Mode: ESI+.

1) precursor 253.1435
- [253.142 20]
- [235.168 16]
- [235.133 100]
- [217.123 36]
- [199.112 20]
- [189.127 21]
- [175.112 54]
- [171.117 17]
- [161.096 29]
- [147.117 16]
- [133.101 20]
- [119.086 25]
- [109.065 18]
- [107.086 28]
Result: The ion is C14H21O4+. (p = 1.00). Elutes at 350 s.
Peak assignments: m/z 253.142 precursor; m/z 235.133 C14H19O3+ (H2O lost); m/z 217.123 C14H17O2+ (2 H2O lost); m/z 199.112 C14H15O+ (3 H2O lost); m/z 189.127 C13H17O+ (CH2O2 + H2O lost); m/z 175.112 C12H15O+ (C2H6O3 lost); m/z 171.117 C13H15+ (CH6O4 lost); m/z 161.096 C11H13O+ (C3H8O3 lost); m/z 147.117 C11H15+; m/z 133.101 C10H13+; m/z 119.086 C9H11+; m/z 109.065 C7H9O+; m/z 107.086 C8H11+

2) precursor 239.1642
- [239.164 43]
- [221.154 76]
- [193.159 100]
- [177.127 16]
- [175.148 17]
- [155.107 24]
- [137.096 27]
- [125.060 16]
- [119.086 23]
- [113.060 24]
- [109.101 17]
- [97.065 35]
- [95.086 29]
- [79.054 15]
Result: The ion is C14H23O3+. (p = 1.00). Elutes at 365 s.
Peak assignments: m/z 239.164 precursor; m/z 221.154 C14H21O2+ (H2O lost); m/z 193.159 C13H21O+ (CH2O2 lost); m/z 177.127 C12H17O+ (C2H6O2 lost); m/z 175.148 C13H19+ (CH2O2 + H2O lost); m/z 155.107 C9H15O2+ (C5H8O lost); m/z 137.096 C9H13O+; m/z 125.060 C7H9O2+; m/z 119.086 C9H11+; m/z 113.060 C6H9O2+; m/z 109.101 C8H13+; m/z 97.065 C6H9O+; m/z 95.086 C7H11+; m/z 79.054 C6H7+

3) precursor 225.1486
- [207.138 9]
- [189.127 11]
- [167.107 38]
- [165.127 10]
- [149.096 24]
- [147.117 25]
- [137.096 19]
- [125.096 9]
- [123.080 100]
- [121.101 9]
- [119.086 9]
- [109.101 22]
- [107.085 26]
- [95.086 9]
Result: The ion is C13H21O3+. (p = 1.00). Elutes at 382 s.
Peak assignments: m/z 207.138 C13H19O2+ (H2O lost); m/z 189.127 C13H17O+ (2 H2O lost); m/z 167.107 C10H15O2+ (C3H6O lost); m/z 165.127 C11H17O+ (C2H4O2 lost); m/z 149.096 C10H13O+ (C3H8O2 lost); m/z 147.117 C11H15+ (C2H6O3 lost); m/z 137.096 C9H13O+ (C4H8O2 lost); m/z 125.096 C8H13O+; m/z 123.080 C8H11O+; m/z 119.086 C9H11+; m/z 109.101 C8H13+; m/z 107.085 C8H11+; m/z 95.086 C7H11+

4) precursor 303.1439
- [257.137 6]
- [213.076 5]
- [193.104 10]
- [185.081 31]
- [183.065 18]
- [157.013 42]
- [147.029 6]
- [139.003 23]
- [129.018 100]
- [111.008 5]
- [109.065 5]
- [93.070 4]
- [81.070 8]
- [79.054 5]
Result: The ion is C14H23O7+. Likely class: Carboxylic acids and derivatives. (p = 1.00). Elutes at 359 s.
Peak assignments: m/z 213.076 C10H13O5+ (C4H10O2 lost); m/z 185.081 C9H13O4+; m/z 183.065 C9H11O4+; m/z 157.013 C6H5O5+; m/z 147.029 C5H7O5+; m/z 129.018 C5H5O4+; m/z 111.008 C5H3O3+; m/z 109.065 C7H9O+; m/z 93.070 C7H9+; m/z 81.070 C6H9+; m/z 79.054 C6H7+

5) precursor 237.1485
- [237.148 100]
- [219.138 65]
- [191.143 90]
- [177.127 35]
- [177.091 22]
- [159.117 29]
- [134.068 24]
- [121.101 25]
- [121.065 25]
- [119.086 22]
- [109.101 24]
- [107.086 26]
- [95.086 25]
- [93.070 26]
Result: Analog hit: Dihydroartemisinin | CC1CCC2C(C)C(O)OC3OC4(C)CCC1C32OO4 | [M+H-2H2O]+ | delta -12.0000 | -C. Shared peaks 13, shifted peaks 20. Ion formula C14H21O3+. The link is tentative. Elutes at 384 s.
Peak assignments: m/z 237.148 precursor; m/z 219.138 C14H19O2+ (H2O lost); m/z 191.143 C13H19O+ (CH2O2 lost); m/z 177.127 C12H17O+ (C2H4O2 lost); m/z 159.117 C12H15+ (C2H6O3 lost); m/z 121.065 C8H9O+; m/z 119.086 C9H11+; m/z 109.101 C8H13+; m/z 107.086 C8H11+; m/z 95.086 C7H11+; m/z 93.070 C7H9+

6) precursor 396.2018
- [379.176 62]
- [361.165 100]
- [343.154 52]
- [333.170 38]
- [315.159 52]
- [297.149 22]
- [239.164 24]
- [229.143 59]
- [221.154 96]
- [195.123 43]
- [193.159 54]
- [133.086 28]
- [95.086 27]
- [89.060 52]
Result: Likely formula C20H26O7 ([M+NH4]+, ion C20H30NO7+). (p = 0.99). Elutes at 384 s.
Peak assignments: m/z 379.176 C20H27O7+ (NH3 lost); m/z 361.165 C20H25O6+ (H2O + NH3 lost); m/z 343.154 C20H23O5+ (2 H2O + NH3 lost); m/z 333.170 C19H25O5+ (CH5NO2 lost); m/z 315.159 C19H23O4+ (CH7NO3 lost); m/z 297.149 C19H21O3+ (CH9NO4 lost); m/z 239.164 C14H23O3+; m/z 229.143 C12H21O4+; m/z 221.154 C14H21O2+; m/z 195.123 C8H19O5+; m/z 193.159 C13H21O+; m/z 133.086 C6H13O3+; m/z 95.086 C7H11+; m/z 89.060 C4H9O2+
Structure candidates for C20H26O7 [M+NH4]+, most likely first: Chaparrinone, CC1=CC(=O)C(O)C2(C)C1CC1OC(=O)CC3C(C)C(O)C4(O)OCC13C42 (19%); CC1COC2CC34C5CC(C(C)(C)C)C36CC(=O)OC6OC4(C(=O)O5)C12O (12%); CC1CC(C)(O)C(=O)C2CC3C(O)C4(C)OC25C(C(=O)OC35CC4C)C1=O (4%); Homoabyssomicin A, CC1CC23OC(=O)C4C5(O)OC(C)(CC5C)C(=O)C5CC2C(O)C1(C)OC543 (4%); CC1COC2C1C13OC4OC(=O)CC45C(C(C)(C)C)CC(OC1=O)C35C2O (3%); not listed (58%)

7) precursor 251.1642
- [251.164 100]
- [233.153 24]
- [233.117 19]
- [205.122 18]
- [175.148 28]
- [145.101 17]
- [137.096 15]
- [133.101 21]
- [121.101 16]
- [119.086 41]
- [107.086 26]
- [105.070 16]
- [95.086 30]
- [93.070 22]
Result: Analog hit: 5-hydroxyculmorin | CC1(C)C(O)CCC2(C)C3C(O)CC2(C)C(O)C31 | [M+H-H2O]+ | delta +13.9793 | +O -H2. (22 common, 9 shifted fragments) Ion formula C15H23O3+. The scaffold is a hypothesis. Elutes at 387 s.
Peak assignments: m/z 251.164 precursor; m/z 233.153 C15H21O2+ (H2O lost); m/z 175.148 C13H19+ (C2H4O3 lost); m/z 145.101 C11H13+; m/z 137.096 C9H13O+; m/z 133.101 C10H13+; m/z 119.086 C9H11+; m/z 107.086 C8H11+; m/z 105.070 C8H9+; m/z 95.086 C7H11+; m/z 93.070 C7H9+

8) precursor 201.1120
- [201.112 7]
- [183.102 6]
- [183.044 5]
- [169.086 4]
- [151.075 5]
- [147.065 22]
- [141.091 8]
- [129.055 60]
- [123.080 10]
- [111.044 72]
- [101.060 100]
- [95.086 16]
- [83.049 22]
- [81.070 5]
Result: The ion is C10H17O4+. (p = 1.00). Elutes at 373 s.
Peak assignments: m/z 201.112 precursor; m/z 183.102 C10H15O3+ (H2O lost); m/z 169.086 C9H13O3+ (CH4O lost); m/z 151.075 C9H11O2+ (CH6O2 lost); m/z 147.065 C6H11O4+ (C4H6 lost); m/z 141.091 C8H13O2+ (C2H4O2 lost); m/z 129.055 C6H9O3+ (C4H8O lost); m/z 123.080 C8H11O+ (C2H6O3 lost); m/z 111.044 C6H7O2+ (C4H10O2 lost); m/z 101.060 C5H9O2+; m/z 95.086 C7H11+; m/z 83.049 C5H7O+; m/z 81.070 C6H9+

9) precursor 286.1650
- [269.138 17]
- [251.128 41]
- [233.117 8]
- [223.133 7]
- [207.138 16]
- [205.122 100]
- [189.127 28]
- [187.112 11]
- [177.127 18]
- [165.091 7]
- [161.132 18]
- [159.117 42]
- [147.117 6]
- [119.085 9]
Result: Likely formula C14H20O5 ([M+NH4]+, ion C14H24NO5+). (p = 1.00). Elutes at 390 s.
Peak assignments: m/z 269.138 C14H21O5+ (NH3 lost); m/z 251.128 C14H19O4+ (H2O + NH3 lost); m/z 233.117 C14H17O3+ (2 H2O + NH3 lost); m/z 223.133 C13H19O3+ (CH5NO2 lost); m/z 207.138 C13H19O2+ (CH5NO3 lost); m/z 205.122 C13H17O2+ (CH7NO3 lost); m/z 189.127 C13H17O+ (CH7NO4 lost); m/z 187.112 C13H15O+ (CH9NO4 lost); m/z 177.127 C12H17O+; m/z 165.091 C10H13O2+; m/z 161.132 C12H17+; m/z 159.117 C12H15+; m/z 147.117 C11H15+; m/z 119.085 C9H11+

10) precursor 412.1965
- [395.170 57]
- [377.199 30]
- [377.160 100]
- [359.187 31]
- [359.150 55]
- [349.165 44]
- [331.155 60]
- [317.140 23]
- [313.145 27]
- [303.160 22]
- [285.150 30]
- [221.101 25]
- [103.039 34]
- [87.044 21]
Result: Likely formula C20H26O8 ([M+NH4]+, ion C20H30NO8+). (p = 0.93). Elutes at 379 s.
Peak assignments: m/z 395.170 C20H27O8+ (NH3 lost); m/z 377.160 C20H25O7+ (H2O + NH3 lost); m/z 359.150 C20H23O6+ (2 H2O + NH3 lost); m/z 349.165 C19H25O6+ (CH5NO2 lost); m/z 331.155 C19H23O5+ (CH7NO3 lost); m/z 303.160 C18H23O4+; m/z 285.150 C18H21O3+; m/z 221.101 C9H17O6+; m/z 103.039 C4H7O3+; m/z 87.044 C4H7O2+

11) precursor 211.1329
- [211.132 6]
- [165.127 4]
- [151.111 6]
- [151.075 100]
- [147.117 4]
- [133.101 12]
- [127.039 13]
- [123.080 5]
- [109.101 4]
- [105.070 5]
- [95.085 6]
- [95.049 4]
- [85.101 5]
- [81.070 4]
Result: The ion is C12H19O3+. (p = 1.00). Elutes at 367 s.
Peak assignments: m/z 211.132 precursor; m/z 151.111 C10H15O+ (C2H4O2 lost); m/z 151.075 C9H11O2+ (C3H8O lost); m/z 147.117 C11H15+ (CH2O2 + H2O lost); m/z 133.101 C10H13+ (C2H6O3 lost); m/z 127.039 C6H7O3+ (C6H12 lost); m/z 123.080 C8H11O+ (C4H8O2 lost); m/z 105.070 C8H9+; m/z 95.085 C7H11+; m/z 95.049 C6H7O+; m/z 85.101 C6H13+; m/z 81.070 C6H9+

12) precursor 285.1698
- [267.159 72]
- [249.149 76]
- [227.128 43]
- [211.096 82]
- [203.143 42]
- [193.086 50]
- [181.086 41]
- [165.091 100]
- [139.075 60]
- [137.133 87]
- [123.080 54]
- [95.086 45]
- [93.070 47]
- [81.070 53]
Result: The ion is C15H25O5+. (p = 1.00). Elutes at 375 s.
Peak assignments: m/z 267.159 C15H23O4+ (H2O lost); m/z 249.149 C15H21O3+ (2 H2O lost); m/z 227.128 C12H19O4+ (C3H6O lost); m/z 211.096 C11H15O4+ (C4H10O lost); m/z 203.143 C14H19O+ (CH6O4 lost); m/z 181.086 C10H13O3+; m/z 165.091 C10H13O2+; m/z 139.075 C8H11O2+; m/z 137.133 C10H17+; m/z 123.080 C8H11O+; m/z 95.086 C7H11+; m/z 93.070 C7H9+; m/z 81.070 C6H9+

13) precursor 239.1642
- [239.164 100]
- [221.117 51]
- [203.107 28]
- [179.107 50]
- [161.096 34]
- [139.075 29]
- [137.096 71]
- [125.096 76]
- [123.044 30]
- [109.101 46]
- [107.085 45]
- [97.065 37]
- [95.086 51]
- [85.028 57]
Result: The ion is C14H23O3+. (p = 0.99). Elutes at 386 s.
Peak assignments: m/z 239.164 precursor; m/z 179.107 C11H15O2+ (C3H8O lost); m/z 161.096 C11H13O+ (C3H10O2 lost); m/z 139.075 C8H11O2+; m/z 137.096 C9H13O+; m/z 125.096 C8H13O+; m/z 123.044 C7H7O2+; m/z 109.101 C8H13+; m/z 107.085 C8H11+; m/z 97.065 C6H9O+; m/z 95.086 C7H11+; m/z 85.028 C4H5O2+

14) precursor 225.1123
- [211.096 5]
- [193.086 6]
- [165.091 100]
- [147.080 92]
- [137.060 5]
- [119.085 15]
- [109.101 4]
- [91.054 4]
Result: The ion is C12H17O4+. (p = 1.00). Elutes at 356 s.
Peak assignments: m/z 211.096 C11H15O4+ (CH2 lost); m/z 193.086 C11H13O3+ (CH4O lost); m/z 165.091 C10H13O2+ (C2H4O2 lost); m/z 147.080 C10H11O+ (C2H6O3 lost); m/z 137.060 C8H9O2+ (C4H8O2 lost); m/z 119.085 C9H11+

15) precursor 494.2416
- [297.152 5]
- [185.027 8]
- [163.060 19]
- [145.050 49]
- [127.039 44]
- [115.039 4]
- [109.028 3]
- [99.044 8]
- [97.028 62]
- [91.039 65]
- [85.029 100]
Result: Likely formula C22H36O9S ([M+NH4]+, ion C22H40NO9S+). (p = 0.91). Elutes at 386 s.
Peak assignments: m/z 297.152 C16H25O3S+; m/z 185.027 C8H9O3S+; m/z 163.060 C6H11O5+; m/z 145.050 C6H9O4+; m/z 127.039 C6H7O3+; m/z 115.039 C5H7O3+; m/z 99.044 C5H7O2+; m/z 97.028 C5H5O2+; m/z 91.039 C3H7O3+; m/z 85.029 C4H5O2+
Structure candidates for C22H36O9S [M+NH4]+, most likely first: O=S(=O)(O)c1ccc(CCCCCCCCCCOC2OC(CO)C(O)C(O)C2O)cc1 (in silico) (10%); not listed (90%)

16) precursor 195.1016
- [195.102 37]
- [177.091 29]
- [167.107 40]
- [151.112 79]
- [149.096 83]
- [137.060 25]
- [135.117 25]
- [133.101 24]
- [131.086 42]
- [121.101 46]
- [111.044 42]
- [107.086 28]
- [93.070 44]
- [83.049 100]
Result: The ion is C11H15O3+. (p = 0.99). Elutes at 394 s.
Peak assignments: m/z 195.102 precursor; m/z 177.091 C11H13O2+ (H2O lost); m/z 167.107 C10H15O2+ (CO lost); m/z 151.112 C10H15O+ (CO2 lost); m/z 149.096 C10H13O+ (CH2O2 lost); m/z 137.060 C8H9O2+ (C3H6O lost); m/z 133.101 C10H13+ (CH2O3 lost); m/z 131.086 C10H11+ (CH2O2 + H2O lost); m/z 111.044 C6H7O2+ (C5H8O lost); m/z 107.086 C8H11+ (C3H4O3 lost); m/z 93.070 C7H9+; m/z 83.049 C5H7O+

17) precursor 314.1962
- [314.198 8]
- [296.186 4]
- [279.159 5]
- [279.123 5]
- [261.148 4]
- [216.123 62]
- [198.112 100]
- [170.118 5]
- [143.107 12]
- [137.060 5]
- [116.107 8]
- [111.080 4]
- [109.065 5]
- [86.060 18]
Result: The ion is C16H28NO5+. (p = 0.99). Elutes at 377 s.
Peak assignments: m/z 314.198 precursor; m/z 279.159 C16H23O4+ (H2O + NH3 lost); m/z 216.123 C10H18NO4+ (C6H10O lost); m/z 198.112 C10H16NO3+; m/z 170.118 C9H16NO2+; m/z 143.107 C8H15O2+; m/z 137.060 C8H9O2+; m/z 116.107 C6H14NO+; m/z 109.065 C7H9O+; m/z 86.060 C4H8NO+

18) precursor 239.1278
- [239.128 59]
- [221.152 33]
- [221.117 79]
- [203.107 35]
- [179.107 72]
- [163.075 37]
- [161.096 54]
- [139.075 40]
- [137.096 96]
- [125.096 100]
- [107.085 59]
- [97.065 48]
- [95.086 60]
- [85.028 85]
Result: The ion is C13H19O4+. (p = 1.00). Elutes at 372 s.
Peak assignments: m/z 239.128 precursor; m/z 221.117 C13H17O3+ (H2O lost); m/z 203.107 C13H15O2+ (2 H2O lost); m/z 179.107 C11H15O2+ (C2H4O2 lost); m/z 163.075 C10H11O2+ (C3H8O2 lost); m/z 161.096 C11H13O+ (C2H6O3 lost); m/z 139.075 C8H11O2+; m/z 137.096 C9H13O+; m/z 125.096 C8H13O+; m/z 107.085 C8H11+; m/z 97.065 C6H9O+; m/z 95.086 C7H11+; m/z 85.028 C4H5O2+

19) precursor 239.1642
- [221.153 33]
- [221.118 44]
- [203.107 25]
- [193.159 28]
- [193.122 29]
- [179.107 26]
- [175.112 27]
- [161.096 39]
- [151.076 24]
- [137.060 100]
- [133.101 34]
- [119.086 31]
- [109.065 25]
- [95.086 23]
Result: The ion is C14H23O3+. (p = 1.00). Elutes at 355 s.
Peak assignments: m/z 221.153 C14H21O2+ (H2O lost); m/z 193.159 C13H21O+ (CH2O2 lost); m/z 193.122 C12H17O2+ (C2H6O lost); m/z 179.107 C11H15O2+ (C3H8O lost); m/z 175.112 C12H15O+ (C2H8O2 lost); m/z 161.096 C11H13O+ (C3H10O2 lost); m/z 151.076 C9H11O2+ (C5H12O lost); m/z 137.060 C8H9O2+; m/z 133.101 C10H13+; m/z 119.086 C9H11+; m/z 109.065 C7H9O+; m/z 95.086 C7H11+

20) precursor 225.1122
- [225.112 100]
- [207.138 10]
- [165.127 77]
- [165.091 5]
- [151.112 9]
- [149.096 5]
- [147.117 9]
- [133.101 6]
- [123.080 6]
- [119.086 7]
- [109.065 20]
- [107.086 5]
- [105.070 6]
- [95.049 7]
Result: The ion is C12H17O4+. (p = 1.00). Elutes at 391 s.
Peak assignments: m/z 225.112 precursor; m/z 165.091 C10H13O2+ (C2H4O2 lost); m/z 151.112 C10H15O+ (C2H2O3 lost); m/z 149.096 C10H13O+ (C2H4O3 lost); m/z 147.117 C11H15+ (CH2O4 lost); m/z 133.101 C10H13+ (C2H4O4 lost); m/z 123.080 C8H11O+; m/z 119.086 C9H11+; m/z 109.065 C7H9O+; m/z 107.086 C8H11+; m/z 105.070 C8H9+; m/z 95.049 C6H7O+

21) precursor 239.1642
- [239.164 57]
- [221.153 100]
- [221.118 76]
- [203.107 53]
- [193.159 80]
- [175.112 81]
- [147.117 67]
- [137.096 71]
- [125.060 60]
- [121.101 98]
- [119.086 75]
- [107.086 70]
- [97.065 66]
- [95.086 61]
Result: The ion is C14H23O3+. (p = 0.99). Elutes at 380 s.
Peak assignments: m/z 239.164 precursor; m/z 221.153 C14H21O2+ (H2O lost); m/z 193.159 C13H21O+ (CH2O2 lost); m/z 175.112 C12H15O+ (C2H8O2 lost); m/z 147.117 C11H15+ (C3H8O3 lost); m/z 137.096 C9H13O+; m/z 125.060 C7H9O2+; m/z 119.086 C9H11+; m/z 107.086 C8H11+; m/z 97.065 C6H9O+; m/z 95.086 C7H11+

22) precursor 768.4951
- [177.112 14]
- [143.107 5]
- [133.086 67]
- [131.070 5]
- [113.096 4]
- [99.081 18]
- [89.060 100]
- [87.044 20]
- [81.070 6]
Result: Likely formula C34H70O17 ([M+NH4]+, ion C34H74NO17+). Likely class: Organooxygen compounds. (p = 0.92). Elutes at 353 s.
Peak assignments: m/z 177.112 C8H17O4+; m/z 143.107 C8H15O2+; m/z 133.086 C6H13O3+; m/z 131.070 C6H11O3+; m/z 99.081 C6H11O+; m/z 89.060 C4H9O2+; m/z 87.044 C4H7O2+; m/z 81.070 C6H9+
Structure candidates for C34H70O17 [M+NH4]+, most likely first: CCC(CO)(COCCOCCOCCOCCOCCOCCOCCO)COCCOCCOCCOCCOCCOCCOCCO (in silico) (7%); CCC(COCCOCCOCCOCCO)(COCCOCCOCCOCCOCCO)COCCOCCOCCOCCOCCO (in silico) (4%); not listed (89%)

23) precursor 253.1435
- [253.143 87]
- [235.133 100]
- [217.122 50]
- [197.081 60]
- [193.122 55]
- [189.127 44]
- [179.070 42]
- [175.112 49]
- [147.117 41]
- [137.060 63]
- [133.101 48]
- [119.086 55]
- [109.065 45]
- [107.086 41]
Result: The ion is C14H21O4+. (p = 1.00). Elutes at 383 s.
Peak assignments: m/z 253.143 precursor; m/z 235.133 C14H19O3+ (H2O lost); m/z 217.122 C14H17O2+ (2 H2O lost); m/z 197.081 C10H13O4+ (C4H8 lost); m/z 193.122 C12H17O2+ (C2H4O2 lost); m/z 189.127 C13H17O+ (CH2O2 + H2O lost); m/z 179.070 C10H11O3+ (C4H10O lost); m/z 175.112 C12H15O+ (C2H6O3 lost); m/z 147.117 C11H15+; m/z 137.060 C8H9O2+; m/z 133.101 C10H13+; m/z 119.086 C9H11+; m/z 109.065 C7H9O+; m/z 107.086 C8H11+

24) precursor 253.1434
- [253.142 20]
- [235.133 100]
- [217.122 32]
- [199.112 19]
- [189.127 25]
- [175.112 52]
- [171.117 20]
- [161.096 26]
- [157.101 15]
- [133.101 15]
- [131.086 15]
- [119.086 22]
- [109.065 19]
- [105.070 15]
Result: Level 3: related to the [M+H]+ ion of 14-Hydroxy-Parthenolide, C=C1C(=O)OC2C1CCC(CO)=CCCC1(C)OC21, with -C (-12.0000 Da). 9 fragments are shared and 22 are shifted. Likely C14H20O4, observed as [M+H]+. The scaffold is a hypothesis. Elutes at 359 s.
Peak assignments: m/z 253.142 precursor; m/z 235.133 C14H19O3+ (H2O lost); m/z 217.122 C14H17O2+ (2 H2O lost); m/z 199.112 C14H15O+ (3 H2O lost); m/z 189.127 C13H17O+ (CH2O2 + H2O lost); m/z 175.112 C12H15O+ (C2H6O3 lost); m/z 171.117 C13H15+ (CH6O4 lost); m/z 161.096 C11H13O+ (C3H8O3 lost); m/z 157.101 C12H13+ (C2H8O4 lost); m/z 133.101 C10H13+; m/z 131.086 C10H11+; m/z 119.086 C9H11+; m/z 105.070 C8H9+

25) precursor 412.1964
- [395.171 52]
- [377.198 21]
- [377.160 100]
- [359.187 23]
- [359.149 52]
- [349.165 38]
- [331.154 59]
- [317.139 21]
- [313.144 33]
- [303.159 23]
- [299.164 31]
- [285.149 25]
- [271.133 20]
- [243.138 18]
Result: Likely formula C20H26O8 ([M+NH4]+, ion C20H30NO8+). (p = 0.95). Elutes at 371 s.
Peak assignments: m/z 395.171 C20H27O8+ (NH3 lost); m/z 377.160 C20H25O7+ (H2O + NH3 lost); m/z 359.149 C20H23O6+ (2 H2O + NH3 lost); m/z 349.165 C19H25O6+ (CH5NO2 lost); m/z 331.154 C19H23O5+ (CH7NO3 lost); m/z 317.139 C18H21O5+ (C2H9NO3 lost); m/z 313.144 C19H21O4+ (CH9NO4 lost); m/z 303.159 C18H23O4+; m/z 299.164 C19H23O3+; m/z 285.149 C18H21O3+; m/z 271.133 C17H19O3+; m/z 243.138 C16H19O2+

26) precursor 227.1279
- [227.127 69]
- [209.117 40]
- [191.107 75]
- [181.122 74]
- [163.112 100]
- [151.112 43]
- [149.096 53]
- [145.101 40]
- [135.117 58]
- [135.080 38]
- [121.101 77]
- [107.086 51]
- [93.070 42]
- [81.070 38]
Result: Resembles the [M+H]+ spectrum of 7,8-dihydroxy-3,5,7-trimethyl-8,8a-dihydro-1H-isochromen-6(7H)-one (CC1=CC2=C(C)C(=O)C(C)(O)C(O)C2CO1, m/z 225.1121); the precursor differs by +H2. 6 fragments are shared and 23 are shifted. Likely C12H18O4, observed as [M+H]+. The formula is firmer than the structure. Elutes at 374 s.
Peak assignments: m/z 227.127 precursor; m/z 209.117 C12H17O3+ (H2O lost); m/z 191.107 C12H15O2+ (2 H2O lost); m/z 181.122 C11H17O2+ (CH2O2 lost); m/z 163.112 C11H15O+ (CH2O2 + H2O lost); m/z 151.112 C10H15O+ (C2H4O3 lost); m/z 149.096 C10H13O+ (C2H6O3 lost); m/z 145.101 C11H13+ (CH6O4 lost); m/z 135.117 C10H15+ (C2H4O4 lost); m/z 135.080 C9H11O+ (C3H8O3 lost); m/z 107.086 C8H11+; m/z 93.070 C7H9+; m/z 81.070 C6H9+

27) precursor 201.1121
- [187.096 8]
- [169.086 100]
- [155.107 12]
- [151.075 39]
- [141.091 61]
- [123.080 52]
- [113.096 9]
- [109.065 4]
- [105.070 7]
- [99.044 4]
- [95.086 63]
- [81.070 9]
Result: Likely formula C10H16O4 ([M+H]+, ion C10H17O4+). (p = 0.85). Elutes at 361 s.
Peak assignments: m/z 187.096 C9H15O4+ (CH2 lost); m/z 169.086 C9H13O3+ (CH4O lost); m/z 155.107 C9H15O2+ (CH2O2 lost); m/z 151.075 C9H11O2+ (CH6O2 lost); m/z 141.091 C8H13O2+ (C2H4O2 lost); m/z 123.080 C8H11O+ (C2H6O3 lost); m/z 113.096 C7H13O+ (C3H4O3 lost); m/z 105.070 C8H9+ (C2H8O4 lost); m/z 95.086 C7H11+; m/z 81.070 C6H9+

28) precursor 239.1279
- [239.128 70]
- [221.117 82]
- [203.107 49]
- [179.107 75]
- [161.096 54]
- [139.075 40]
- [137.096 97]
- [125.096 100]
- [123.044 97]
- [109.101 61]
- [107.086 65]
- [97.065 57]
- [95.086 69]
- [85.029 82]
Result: Likely formula C13H18O4 ([M+H]+, ion C13H19O4+). (p = 0.95). Elutes at 385 s.
Peak assignments: m/z 239.128 precursor; m/z 221.117 C13H17O3+ (H2O lost); m/z 203.107 C13H15O2+ (2 H2O lost); m/z 179.107 C11H15O2+ (C2H4O2 lost); m/z 161.096 C11H13O+ (C2H6O3 lost); m/z 139.075 C8H11O2+; m/z 137.096 C9H13O+; m/z 125.096 C8H13O+; m/z 123.044 C7H7O2+; m/z 109.101 C8H13+; m/z 107.086 C8H11+; m/z 97.065 C6H9O+; m/z 95.086 C7H11+; m/z 85.029 C4H5O2+

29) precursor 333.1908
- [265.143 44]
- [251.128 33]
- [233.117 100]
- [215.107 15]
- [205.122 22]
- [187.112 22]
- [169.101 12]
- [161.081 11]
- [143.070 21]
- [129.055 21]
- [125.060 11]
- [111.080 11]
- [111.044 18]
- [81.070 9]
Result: Likely formula C16H28O7 ([M+H]+, ion C16H29O7+). (p = 0.99). Elutes at 369 s.
Peak assignments: m/z 265.143 C15H21O4+ (CH8O3 lost); m/z 251.128 C14H19O4+ (C2H10O3 lost); m/z 233.117 C14H17O3+; m/z 215.107 C14H15O2+; m/z 205.122 C13H17O2+; m/z 187.112 C13H15O+; m/z 169.101 C13H13+; m/z 161.081 C7H13O4+; m/z 143.070 C7H11O3+; m/z 129.055 C6H9O3+; m/z 125.060 C7H9O2+; m/z 111.080 C7H11O+; m/z 111.044 C6H7O2+; m/z 81.070 C6H9+

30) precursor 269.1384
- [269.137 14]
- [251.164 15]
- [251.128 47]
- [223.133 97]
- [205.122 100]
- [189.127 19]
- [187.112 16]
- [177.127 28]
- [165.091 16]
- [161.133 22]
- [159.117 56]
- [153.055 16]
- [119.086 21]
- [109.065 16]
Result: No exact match. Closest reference: a known compound, CC1C(=O)OC2C1CCC1(C)C(=O)C(=O)C(O)C(C)C21 ([M+H]+ 281.1384), shifted by -12.0000 (-C). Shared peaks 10, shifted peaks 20. Likely C14H20O5, observed as [M+H]+. The scaffold is a hypothesis. Elutes at 390 s.
Peak assignments: m/z 269.137 precursor; m/z 251.128 C14H19O4+ (H2O lost); m/z 223.133 C13H19O3+ (CH2O2 lost); m/z 205.122 C13H17O2+ (CH2O2 + H2O lost); m/z 189.127 C13H17O+ (CH4O4 lost); m/z 187.112 C13H15O+ (CH6O4 lost); m/z 177.127 C12H17O+ (C2H4O4 lost); m/z 165.091 C10H13O2+; m/z 161.133 C12H17+; m/z 159.117 C12H15+; m/z 119.086 C9H11+; m/z 109.065 C7H9O+

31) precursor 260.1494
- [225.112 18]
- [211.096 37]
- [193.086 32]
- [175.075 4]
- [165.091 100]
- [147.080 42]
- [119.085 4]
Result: Likely formula C12H18O5 ([M+NH4]+, ion C12H22NO5+). (p = 0.98). Elutes at 356 s.
Peak assignments: m/z 225.112 C12H17O4+ (H2O + NH3 lost); m/z 211.096 C11H15O4+ (CH7NO lost); m/z 193.086 C11H13O3+ (CH9NO2 lost); m/z 165.091 C10H13O2+ (C2H9NO3 lost); m/z 147.080 C10H11O+

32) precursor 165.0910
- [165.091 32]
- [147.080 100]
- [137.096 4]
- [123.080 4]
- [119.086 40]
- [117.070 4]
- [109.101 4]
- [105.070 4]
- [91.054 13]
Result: The ion is C10H13O2+. (p = 1.00). Elutes at 352 s.
Peak assignments: m/z 165.091 precursor; m/z 147.080 C10H11O+ (H2O lost); m/z 137.096 C9H13O+ (CO lost); m/z 119.086 C9H11+ (CH2O2 lost); m/z 105.070 C8H9+ (C2H4O2 lost); m/z 91.054 C7H7+ (C3H6O2 lost)

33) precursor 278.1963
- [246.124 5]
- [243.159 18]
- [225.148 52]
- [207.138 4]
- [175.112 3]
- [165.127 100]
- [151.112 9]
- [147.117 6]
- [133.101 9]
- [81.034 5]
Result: Likely formula C13H24O5 ([M+NH4]+, ion C13H28NO5+). (p = 0.99). Elutes at 392 s.
Peak assignments: m/z 243.159 C13H23O4+ (H2O + NH3 lost); m/z 225.148 C13H21O3+ (2 H2O + NH3 lost); m/z 165.127 C11H17O+; m/z 151.112 C10H15O+; m/z 147.117 C11H15+; m/z 133.101 C10H13+; m/z 81.034 C5H5O+

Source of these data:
Source given for the study: environmental samples
Instrument: Q Exactive
Study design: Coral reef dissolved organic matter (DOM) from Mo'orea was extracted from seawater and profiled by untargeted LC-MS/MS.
Method: Q Exactive LC-MS/MS, PPL extract
Material: seawater DOM (PPL extract)
Setting: coral reef, Mo'orea
Data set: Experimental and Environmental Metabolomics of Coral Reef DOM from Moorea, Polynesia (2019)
